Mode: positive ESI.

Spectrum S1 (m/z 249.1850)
109.1013 10 C8H13+
123.1170 4 C9H15+
135.0805 16 C9H11O+
147.0804 4 C10H11O+
149.0961 16 C10H13O+
151.0755 26 C9H11O2+ (loss of C7H14)
161.0961 8 C11H13O+ (loss of C5H12O)
165.0910 17 C10H13O2+ (loss of C6H12)
175.1118 12 C12H15O+ (loss of C4H10O)
179.1067 14 C11H15O2+ (loss of C5H10)
189.1273 3 C13H17O+ (loss of C3H8O)
193.1223 5 C12H17O2+ (loss of C4H8)
231.1743 9 C16H23O+ (loss of H2O)
249.1845 100 C16H25O2+ precursor
What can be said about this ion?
Likely formula C16H24O2 ([M+H]+, ion C16H25O2+). Confidence 0.96. It comes off at 1070 s.

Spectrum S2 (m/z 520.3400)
104.1071 41 C5H14NO+
184.0732 100 C5H15NO4P+
258.1101 2
502.3294 8 C26H49NO6P+ (loss of H2O)
520.3395 14 C26H51NO7P+ precursor
What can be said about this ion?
Level 3: LPC 18:2 | C26H50NO7P | [M+H]+. It comes off at 1071 s.

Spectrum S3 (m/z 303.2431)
191.1436 3
212.2368 2
234.1488 2
246.1850 2
286.2162 73 C19H28NO+ (loss of NH3)
303.2449 100 C19H31N2O+ precursor
Annotation?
5-Nonyloxytryptamine, CCCCCCCCCOc1ccc2[nH]cc(CCN)c2c1; C19H30N2O, [M+H]+. No standard was run. Confidence 0.97. It comes off at 1074 s.
Possible structures for C19H30N2O [M+H]+ (probability): 5-Nonyloxytryptamine, CCCCCCCCCOc1ccc2[nH]cc(CCN)c2c1, p=0.97; other, p=0.03

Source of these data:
Organism or sample type: Homo sapiens
Acquired on: LTQ Orbitrap Velos
Study design: Lipidomics of primary human airway epithelial cells infected with icMERS-CoV or mock-infected, sampled over a 0-48 h time course. The study asks how the host lipid profile changes during coronavirus infection.
Time: 36 h
Method: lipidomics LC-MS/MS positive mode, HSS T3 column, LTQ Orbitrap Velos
Material: primary human airway epithelial cells
Treatment: icMERS-CoV infection
Dataset: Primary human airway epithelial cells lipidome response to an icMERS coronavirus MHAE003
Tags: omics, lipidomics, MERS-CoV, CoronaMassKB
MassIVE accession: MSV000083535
